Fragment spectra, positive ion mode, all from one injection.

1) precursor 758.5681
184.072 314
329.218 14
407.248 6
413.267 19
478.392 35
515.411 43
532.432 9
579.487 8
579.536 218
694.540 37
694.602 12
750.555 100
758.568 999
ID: phosphatidylcholine; PC 34:2; C42H80NO8P; [M+H]+. Retention 678 s.
Assigned peaks: 758.568 C42H81NO8P+ (precursor); 694.540 C37H77NO8P+; 579.536 C37H71O4+; 184.072 C5H15NO4P+

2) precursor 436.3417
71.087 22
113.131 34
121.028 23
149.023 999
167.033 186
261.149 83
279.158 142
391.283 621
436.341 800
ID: Likely formula C26H42O4 ([M+NH4]+, ion C26H46NO4+). Estimated probability 0.94. Retention 481 s.
Assigned peaks: 436.341 C26H46NO4+ (precursor); 391.283 C24H39O4+; 279.158 C16H23O4+; 167.033 C8H7O4+; 149.023 C8H5O3+

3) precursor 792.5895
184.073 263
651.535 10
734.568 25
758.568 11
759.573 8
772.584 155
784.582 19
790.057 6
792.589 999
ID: ether phosphatidylcholine; PC O-38:6; C46H82NO7P; [M+H]+. Retention 398 s.
Assigned peaks: 792.589 C46H83NO7P+ (precursor); 184.073 C5H15NO4P+

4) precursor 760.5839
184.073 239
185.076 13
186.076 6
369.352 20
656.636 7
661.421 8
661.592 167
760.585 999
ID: Fragments are those of a phosphatidylcholine. Mass fits PC 34:1, C42H82NO8P, as [M+H]+. Sum composition; the individual chains are not resolved. Retention 675 s.
Assigned peaks: 760.585 C42H83NO8P+ (precursor); 661.592 C39H82O5P+; 369.352 C27H45+; 184.073 C5H15NO4P+

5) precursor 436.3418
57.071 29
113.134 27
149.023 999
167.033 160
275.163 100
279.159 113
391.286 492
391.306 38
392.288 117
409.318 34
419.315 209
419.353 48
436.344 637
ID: Likely formula C26H42O4 ([M+NH4]+, ion C26H46NO4+). Estimated probability 0.92. Retention 300 s.
Assigned peaks: 436.344 C26H46NO4+ (precursor); 419.315 C26H43O4+; 391.286 C24H39O4+; 279.159 C16H23O4+; 167.033 C8H7O4+; 149.023 C8H5O3+

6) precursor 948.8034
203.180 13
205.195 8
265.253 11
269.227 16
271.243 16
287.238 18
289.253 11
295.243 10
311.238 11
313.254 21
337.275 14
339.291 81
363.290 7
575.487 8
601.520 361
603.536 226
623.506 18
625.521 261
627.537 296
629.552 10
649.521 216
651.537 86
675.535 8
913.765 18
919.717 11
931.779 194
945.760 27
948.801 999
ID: [M+NH4]+ of TG 58:8, C61H102O6 (rule-based lipid annotation). Retention 622 s.
Assigned peaks: 948.801 C61H106NO6+ (precursor); 931.779 C61H103O6+; 913.765 C61H101O5+; 651.537 C43H71O4+; 649.521 C43H69O4+; 627.537 C41H71O4+; 625.521 C41H69O4+; 623.506 C41H67O4+; 603.536 C39H71O4+; 601.520 C39H69O4+; 339.291 C21H39O3+; 313.254 C22H33O+; 287.238 C20H31O+; 271.243 C20H31+; 269.227 C20H29+

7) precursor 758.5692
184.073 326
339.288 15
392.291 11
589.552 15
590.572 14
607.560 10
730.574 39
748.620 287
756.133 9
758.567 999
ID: Level 3: PC 34:2 | C42H80NO8P | [M+H]+. Only the total of carbons and double bonds is known. Retention 469 s.
Assigned peaks: 758.567 C42H81NO8P+ (precursor); 730.574 C41H81NO7P+; 589.552 C39H73O3+; 339.288 C21H39O3+; 184.073 C5H15NO4P+

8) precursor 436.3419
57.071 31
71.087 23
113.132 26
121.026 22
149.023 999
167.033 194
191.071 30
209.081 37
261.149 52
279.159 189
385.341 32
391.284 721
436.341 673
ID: Likely formula C26H42O4 ([M+NH4]+, ion C26H46NO4+). Estimated probability 0.94. Retention 212 s.
Assigned peaks: 436.341 C26H46NO4+ (precursor); 391.284 C24H39O4+; 279.159 C16H23O4+; 167.033 C8H7O4+; 149.023 C8H5O3+

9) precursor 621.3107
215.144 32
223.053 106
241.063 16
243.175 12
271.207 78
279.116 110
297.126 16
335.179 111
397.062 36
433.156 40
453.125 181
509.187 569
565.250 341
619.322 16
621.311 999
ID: Likely formula C33H50O7P2 ([M+H]+, ion C33H51O7P2+). Likely class: Benzene and substituted derivatives. Estimated probability 0.95. Retention 283 s.
Ranked candidates for C33H50O7P2 [M+H]+: CC(C)(C)c1ccc(OP2OCC3(CO2)COP(=O)(Oc2ccc(C(C)(C)C)cc2C(C)(C)C)OC3)c(C(C)(C)C)c1, p=30%; CC(C)(C)c1ccc(OP2(=O)OCC3(CO2)COP(=O)(c2ccc(C(C)(C)C)cc2C(C)(C)C)OC3)c(C(C)(C)C)c1 (in silico), p=4%; none of these, p=66%
Assigned peaks: 621.311 C33H51O7P2+ (precursor); 565.250 C29H43O7P2+; 509.187 C25H35O7P2+; 453.125 C21H27O7P2+; 433.156 C19H31O7P2+; 397.062 C17H19O7P2+; 271.207 C19H27O+; 223.053 C11H12O3P+; 215.144 C15H19O+

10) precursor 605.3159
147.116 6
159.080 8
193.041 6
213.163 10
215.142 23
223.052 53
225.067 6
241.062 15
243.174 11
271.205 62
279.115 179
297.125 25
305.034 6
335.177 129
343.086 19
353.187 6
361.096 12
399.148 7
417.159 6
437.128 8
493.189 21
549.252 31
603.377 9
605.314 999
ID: Level 2: Bis (2,4-di-tert-butylphenyl) pentaerythritol diphosphite | C33H50O6P2 | [M+H]+ | CC(C)(C)c1ccc(OP2OCC3(CO2)COP(Oc2ccc(C(C)(C)C)cc2C(C)(C)C)OC3)c(C(C)(C)C)c1. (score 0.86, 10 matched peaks). Retention 448 s.
Assigned peaks: 605.314 C33H51O6P2+ (precursor); 335.177 C19H28O3P+; 279.115 C15H20O3P+; 271.205 C19H27O+; 243.174 C17H23O+; 223.052 C11H12O3P+; 215.142 C15H19O+; 213.163 C16H21+; 159.080 C11H11O+

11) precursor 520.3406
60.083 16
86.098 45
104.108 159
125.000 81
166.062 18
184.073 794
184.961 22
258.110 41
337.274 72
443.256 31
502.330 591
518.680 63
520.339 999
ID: Level 3: LPC 18:2 | C26H50NO7P | [M+H]+. Double-bond position and branching are not determined. Retention 78 s.
Assigned peaks: 520.339 C26H51NO7P+ (precursor); 502.330 C26H49NO6P+; 337.274 C21H37O3+; 258.110 C8H21NO6P+; 184.073 C5H15NO4P+; 125.000 C2H6O4P+

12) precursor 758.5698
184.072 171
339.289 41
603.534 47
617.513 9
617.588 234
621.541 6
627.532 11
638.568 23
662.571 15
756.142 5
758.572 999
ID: Lipid: PC 34:2 (C42H80NO8P, [M+H]+). Retention 485 s.
Assigned peaks: 758.572 C42H81NO8P+ (precursor); 662.571 C41H76NO5+; 638.568 C39H76NO5+; 627.532 C41H71O4+; 617.588 C41H77O3+; 603.534 C39H71O4+; 339.289 C21H39O3+; 184.072 C5H15NO4P+

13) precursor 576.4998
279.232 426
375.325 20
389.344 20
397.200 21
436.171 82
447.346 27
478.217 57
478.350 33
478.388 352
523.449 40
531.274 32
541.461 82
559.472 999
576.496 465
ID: The ion is C36H66NO4+. Likely class: Fatty Acyls. Estimated probability 0.95. Retention 241 s.
Assigned peaks: 576.496 C36H66NO4+ (precursor); 559.472 C36H63O4+; 541.461 C36H61O3+; 523.449 C36H59O2+; 478.388 C29H52NO4+; 279.232 C18H31O2+

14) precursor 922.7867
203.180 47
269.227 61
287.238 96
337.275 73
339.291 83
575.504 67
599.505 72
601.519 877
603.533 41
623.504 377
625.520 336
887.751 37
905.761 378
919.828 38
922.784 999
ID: Level 3: TG 56:7 | C59H100O6 | [M+NH4]+. Retention 614 s.
Assigned peaks: 922.784 C59H104NO6+ (precursor); 905.761 C59H101O6+; 887.751 C59H99O5+; 625.520 C41H69O4+; 623.504 C41H67O4+; 603.533 C39H71O4+; 601.519 C39H69O4+; 599.505 C39H67O4+; 575.504 C37H67O4+; 339.291 C21H39O3+; 337.275 C21H37O3+; 287.238 C20H31O+; 269.227 C20H29+; 203.180 C15H23+

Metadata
Organism: Mus musculus
Preparation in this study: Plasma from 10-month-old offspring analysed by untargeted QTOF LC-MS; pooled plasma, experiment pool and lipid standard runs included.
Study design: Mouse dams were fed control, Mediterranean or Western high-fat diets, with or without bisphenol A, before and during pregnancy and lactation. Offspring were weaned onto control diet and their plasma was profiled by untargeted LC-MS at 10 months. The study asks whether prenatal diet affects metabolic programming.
Sample: time: 10 months; material: plasma; treatment: maternal control diet plus BPA
Study: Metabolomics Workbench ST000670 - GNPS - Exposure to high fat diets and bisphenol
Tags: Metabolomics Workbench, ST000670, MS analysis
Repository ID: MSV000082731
